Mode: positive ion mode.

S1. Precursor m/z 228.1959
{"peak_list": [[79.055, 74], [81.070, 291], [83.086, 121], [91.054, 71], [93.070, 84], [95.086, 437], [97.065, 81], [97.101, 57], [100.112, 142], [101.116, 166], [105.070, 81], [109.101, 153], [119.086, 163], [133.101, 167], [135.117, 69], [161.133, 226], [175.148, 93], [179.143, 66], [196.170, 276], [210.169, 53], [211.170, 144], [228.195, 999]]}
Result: Ion C13H26NO2+, likely [M+H]+ of C13H25NO2; structure open. Confidence 0.89. Elutes at 8.4 min.

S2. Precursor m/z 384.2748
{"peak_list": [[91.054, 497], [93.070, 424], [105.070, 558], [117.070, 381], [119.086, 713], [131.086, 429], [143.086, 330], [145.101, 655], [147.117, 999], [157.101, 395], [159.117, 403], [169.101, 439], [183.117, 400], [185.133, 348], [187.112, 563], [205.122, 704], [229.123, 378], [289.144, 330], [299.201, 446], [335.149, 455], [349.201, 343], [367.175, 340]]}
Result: Ion C21H38NO5+, likely [M+NH4]+ of C21H34O5; structure open. Confidence 0.98. Elutes at 8.5 min.

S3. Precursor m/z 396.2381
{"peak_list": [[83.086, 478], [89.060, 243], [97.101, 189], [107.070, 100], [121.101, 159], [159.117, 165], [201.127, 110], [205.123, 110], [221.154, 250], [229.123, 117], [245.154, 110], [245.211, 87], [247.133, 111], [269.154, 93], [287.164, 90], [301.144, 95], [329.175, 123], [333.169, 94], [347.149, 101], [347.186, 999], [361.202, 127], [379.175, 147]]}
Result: Ion C21H34NO6+, likely [M+NH4]+ of C21H30O6; structure open. Confidence 1.00. Elutes at 8.5 min.

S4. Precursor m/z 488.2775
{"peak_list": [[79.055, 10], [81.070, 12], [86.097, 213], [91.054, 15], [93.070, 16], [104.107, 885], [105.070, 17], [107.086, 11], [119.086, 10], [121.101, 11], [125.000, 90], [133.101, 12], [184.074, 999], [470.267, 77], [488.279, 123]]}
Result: lysophosphatidylcholine; LPC 16:4; C24H42NO7P; [M+H]+. Double-bond position and branching are not determined. Elutes at 8.5 min.

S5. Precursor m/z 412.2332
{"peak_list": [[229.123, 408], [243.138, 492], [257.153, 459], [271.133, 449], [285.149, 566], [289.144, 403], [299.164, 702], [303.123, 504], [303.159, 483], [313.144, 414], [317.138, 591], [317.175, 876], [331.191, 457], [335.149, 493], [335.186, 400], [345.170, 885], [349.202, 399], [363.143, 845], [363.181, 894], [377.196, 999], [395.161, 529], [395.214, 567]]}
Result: Ion C21H34NO7+, likely [M+NH4]+ of C21H30O7; structure open. Confidence 0.98. Elutes at 8.5 min.

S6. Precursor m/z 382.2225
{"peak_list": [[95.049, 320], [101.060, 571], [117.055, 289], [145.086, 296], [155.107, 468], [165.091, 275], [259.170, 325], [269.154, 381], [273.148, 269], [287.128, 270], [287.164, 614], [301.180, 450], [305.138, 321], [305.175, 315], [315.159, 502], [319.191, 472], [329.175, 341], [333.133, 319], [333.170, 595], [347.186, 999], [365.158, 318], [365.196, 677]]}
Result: Ion C20H32NO6+, likely [M+NH4]+ of C20H28O6; structure open. Confidence 0.96. Elutes at 8.5 min.

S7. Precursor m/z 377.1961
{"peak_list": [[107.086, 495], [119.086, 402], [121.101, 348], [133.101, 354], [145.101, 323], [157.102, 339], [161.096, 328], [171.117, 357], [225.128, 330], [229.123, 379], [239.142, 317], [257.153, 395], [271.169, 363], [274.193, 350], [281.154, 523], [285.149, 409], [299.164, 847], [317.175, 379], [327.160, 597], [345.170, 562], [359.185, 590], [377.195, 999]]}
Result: Ion formula C21H29O6+; adduct and structure open. Class: Prenol lipids. Confidence 1.00. Co-elutes with S5, which gives this ion as a fragment: possibly formed in the source. Elutes at 8.5 min.

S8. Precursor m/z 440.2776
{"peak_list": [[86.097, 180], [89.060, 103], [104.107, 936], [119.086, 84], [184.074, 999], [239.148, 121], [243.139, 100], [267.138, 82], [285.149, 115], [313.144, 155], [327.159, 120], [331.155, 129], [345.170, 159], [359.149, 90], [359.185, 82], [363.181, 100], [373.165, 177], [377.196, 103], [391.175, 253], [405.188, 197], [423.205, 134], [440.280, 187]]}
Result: Fragments are those of a lysophosphatidylcholine. Mass fits LPC 12:0, C20H42NO7P, as [M+H]+. Elutes at 8.6 min.

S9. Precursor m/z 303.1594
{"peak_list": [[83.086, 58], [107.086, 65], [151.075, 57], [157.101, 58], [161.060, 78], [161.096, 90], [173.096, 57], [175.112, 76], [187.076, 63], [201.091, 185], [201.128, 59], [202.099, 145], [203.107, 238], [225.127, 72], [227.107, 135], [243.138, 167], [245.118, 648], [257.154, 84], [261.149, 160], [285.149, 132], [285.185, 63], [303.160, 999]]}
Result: Ion formula C18H23O4+; adduct and structure open. Confidence 1.00. Elutes at 8.7 min.

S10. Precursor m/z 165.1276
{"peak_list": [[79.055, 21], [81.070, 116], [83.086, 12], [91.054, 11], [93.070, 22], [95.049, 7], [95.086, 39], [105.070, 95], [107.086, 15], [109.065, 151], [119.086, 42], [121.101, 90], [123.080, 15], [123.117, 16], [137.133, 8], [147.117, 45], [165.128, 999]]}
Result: Ion formula C11H17O+; adduct and structure open. Confidence 1.00. Elutes at 8.7 min.

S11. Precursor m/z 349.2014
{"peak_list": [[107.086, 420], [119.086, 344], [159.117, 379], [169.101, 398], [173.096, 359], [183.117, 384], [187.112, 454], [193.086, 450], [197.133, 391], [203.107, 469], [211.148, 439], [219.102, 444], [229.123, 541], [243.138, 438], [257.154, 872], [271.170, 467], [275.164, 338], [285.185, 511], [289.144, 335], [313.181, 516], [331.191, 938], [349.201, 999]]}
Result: Ion formula C20H29O5+; adduct and structure open. Confidence 1.00. Elutes at 8.7 min.

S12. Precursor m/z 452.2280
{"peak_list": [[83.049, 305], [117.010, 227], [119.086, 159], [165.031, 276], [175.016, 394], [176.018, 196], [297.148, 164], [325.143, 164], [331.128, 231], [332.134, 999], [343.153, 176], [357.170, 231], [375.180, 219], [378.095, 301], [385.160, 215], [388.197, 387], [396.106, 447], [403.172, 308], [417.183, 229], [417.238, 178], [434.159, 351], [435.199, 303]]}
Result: Ion formula C23H34NO8+; adduct and structure open. Confidence 0.99. Elutes at 8.8 min.

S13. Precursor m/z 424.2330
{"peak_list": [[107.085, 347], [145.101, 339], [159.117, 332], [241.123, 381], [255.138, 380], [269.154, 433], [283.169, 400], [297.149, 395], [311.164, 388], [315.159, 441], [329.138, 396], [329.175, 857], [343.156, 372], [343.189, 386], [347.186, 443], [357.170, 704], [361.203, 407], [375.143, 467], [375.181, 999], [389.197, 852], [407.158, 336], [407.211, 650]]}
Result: Ion C22H34NO7+, likely [M+NH4]+ of C22H30O7; structure open. Confidence 0.96. Elutes at 8.8 min.

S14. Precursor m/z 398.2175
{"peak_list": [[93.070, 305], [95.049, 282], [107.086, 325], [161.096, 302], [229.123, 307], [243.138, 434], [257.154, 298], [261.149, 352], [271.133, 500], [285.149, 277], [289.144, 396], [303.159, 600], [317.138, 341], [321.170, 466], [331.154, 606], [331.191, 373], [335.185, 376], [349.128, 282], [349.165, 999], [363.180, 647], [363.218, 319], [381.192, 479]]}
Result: Ion C20H32NO7+, likely [M+NH4]+ of C20H28O7; structure open. Confidence 0.94. Elutes at 8.8 min.

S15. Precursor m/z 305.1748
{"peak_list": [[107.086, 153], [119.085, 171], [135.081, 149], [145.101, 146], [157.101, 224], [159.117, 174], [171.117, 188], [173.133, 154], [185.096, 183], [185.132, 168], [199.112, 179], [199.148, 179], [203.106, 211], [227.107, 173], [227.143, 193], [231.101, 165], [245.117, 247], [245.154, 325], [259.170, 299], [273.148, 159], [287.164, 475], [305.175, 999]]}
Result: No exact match. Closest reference: parthenolide, C=C1C(=O)OC2C1CCC(C)=CCCC1(C)OC21 ([M+H]+ 249.1485), shifted by +56.0262 (+C3H4O). That gives C18H24O4 ([M+H]+). The formula is firmer than the structure. Elutes at 8.8 min.

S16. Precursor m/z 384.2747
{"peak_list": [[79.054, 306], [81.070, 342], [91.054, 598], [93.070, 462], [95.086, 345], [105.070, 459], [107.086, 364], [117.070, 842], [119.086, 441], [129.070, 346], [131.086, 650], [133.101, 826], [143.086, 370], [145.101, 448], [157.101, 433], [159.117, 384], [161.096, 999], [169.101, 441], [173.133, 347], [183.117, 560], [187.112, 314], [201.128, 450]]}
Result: Ion formula C21H38NO5+; adduct and structure open. Confidence 0.99. Elutes at 8.8 min.

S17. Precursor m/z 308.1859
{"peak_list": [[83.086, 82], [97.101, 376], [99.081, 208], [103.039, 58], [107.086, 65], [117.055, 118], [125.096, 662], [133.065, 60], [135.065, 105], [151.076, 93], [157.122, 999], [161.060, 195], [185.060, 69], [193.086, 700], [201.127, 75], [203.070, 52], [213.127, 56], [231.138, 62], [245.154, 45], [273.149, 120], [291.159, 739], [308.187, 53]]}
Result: Ion C17H26NO4+, likely [M+NH4]+ of C17H22O4; structure open. Confidence 0.90. Elutes at 8.8 min.

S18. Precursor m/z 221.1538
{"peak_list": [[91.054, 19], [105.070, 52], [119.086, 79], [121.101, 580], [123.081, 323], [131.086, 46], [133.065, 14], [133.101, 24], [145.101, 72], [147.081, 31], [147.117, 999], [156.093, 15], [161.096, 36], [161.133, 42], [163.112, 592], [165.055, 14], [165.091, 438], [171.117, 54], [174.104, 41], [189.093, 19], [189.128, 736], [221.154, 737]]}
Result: Ion formula C14H21O2+; adduct and structure open. Confidence 1.00. Elutes at 8.8 min.

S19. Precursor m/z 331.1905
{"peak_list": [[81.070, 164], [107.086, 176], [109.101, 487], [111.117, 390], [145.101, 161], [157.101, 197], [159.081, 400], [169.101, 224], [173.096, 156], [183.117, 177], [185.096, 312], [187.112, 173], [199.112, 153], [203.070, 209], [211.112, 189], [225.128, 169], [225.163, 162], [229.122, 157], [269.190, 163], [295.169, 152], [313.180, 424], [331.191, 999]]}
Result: Ion formula C20H27O4+; adduct and structure open. Confidence 1.00. Elutes at 8.8 min.

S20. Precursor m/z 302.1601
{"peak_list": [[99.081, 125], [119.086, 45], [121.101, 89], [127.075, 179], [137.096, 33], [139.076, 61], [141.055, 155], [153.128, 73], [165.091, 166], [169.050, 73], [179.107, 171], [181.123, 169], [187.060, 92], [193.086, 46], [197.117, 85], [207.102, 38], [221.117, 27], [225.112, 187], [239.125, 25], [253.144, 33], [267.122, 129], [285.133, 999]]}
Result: Ion C14H24NO6+, likely [M+NH4]+ of C14H20O6; structure open. Confidence 0.99. Elutes at 8.8 min.

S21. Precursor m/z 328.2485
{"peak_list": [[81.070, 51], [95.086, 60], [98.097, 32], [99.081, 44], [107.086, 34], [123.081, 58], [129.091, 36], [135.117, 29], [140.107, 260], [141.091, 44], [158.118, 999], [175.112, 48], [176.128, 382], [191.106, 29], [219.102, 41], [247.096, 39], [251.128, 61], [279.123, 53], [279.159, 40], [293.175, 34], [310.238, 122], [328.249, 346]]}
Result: Level 3: C18H33NO4 | [M+H]+ | CC(C)CC1NC(=O)CCCCCCCC(C)OC(=O)CC1O or isomer. Elutes at 8.9 min.

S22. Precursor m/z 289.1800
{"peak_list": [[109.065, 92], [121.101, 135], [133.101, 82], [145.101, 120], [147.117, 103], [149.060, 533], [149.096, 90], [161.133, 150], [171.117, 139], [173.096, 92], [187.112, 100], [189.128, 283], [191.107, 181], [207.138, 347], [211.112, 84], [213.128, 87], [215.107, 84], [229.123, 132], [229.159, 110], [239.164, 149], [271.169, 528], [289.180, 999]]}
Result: Ion formula C18H25O3+; adduct and structure open. Confidence 1.00. Elutes at 8.9 min.

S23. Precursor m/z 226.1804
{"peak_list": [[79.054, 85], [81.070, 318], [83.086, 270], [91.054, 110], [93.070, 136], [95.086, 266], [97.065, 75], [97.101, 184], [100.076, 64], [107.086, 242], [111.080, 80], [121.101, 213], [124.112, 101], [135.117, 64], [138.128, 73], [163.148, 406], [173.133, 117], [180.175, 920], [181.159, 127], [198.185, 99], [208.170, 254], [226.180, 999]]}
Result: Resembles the [M+H-H2O]+ spectrum of Brassylic acid (O=C(O)CCCCCCCCCCCC(=O)O, m/z 227.1642); the precursor differs by +HN -O. That gives C13H24NO2+. Likely change: O replaced by NH (such as acid to amide). The link is tentative. Elutes at 8.9 min.

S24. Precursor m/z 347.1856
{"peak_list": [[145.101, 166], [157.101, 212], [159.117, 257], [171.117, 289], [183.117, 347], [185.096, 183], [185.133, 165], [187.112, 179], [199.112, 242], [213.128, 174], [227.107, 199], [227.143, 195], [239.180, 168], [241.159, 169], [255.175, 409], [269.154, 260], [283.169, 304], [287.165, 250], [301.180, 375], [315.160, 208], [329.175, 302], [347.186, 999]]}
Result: Ion formula C20H27O5+; adduct and structure open. Confidence 1.00. Elutes at 8.9 min.

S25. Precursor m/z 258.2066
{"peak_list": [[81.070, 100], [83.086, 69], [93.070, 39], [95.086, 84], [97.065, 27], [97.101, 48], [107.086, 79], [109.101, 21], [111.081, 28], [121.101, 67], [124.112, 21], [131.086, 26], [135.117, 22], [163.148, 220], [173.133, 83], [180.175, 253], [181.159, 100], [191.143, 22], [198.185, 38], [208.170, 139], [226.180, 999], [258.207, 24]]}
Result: Ion formula C14H28NO3+; adduct and structure open. Confidence 1.00. Elutes at 9.0 min.

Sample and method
Source given for the study: Ocean Environmental Samples
Acquired on: Q Exactive
Method: Q Exactive
Data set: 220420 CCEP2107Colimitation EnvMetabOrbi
Tags: Ocean
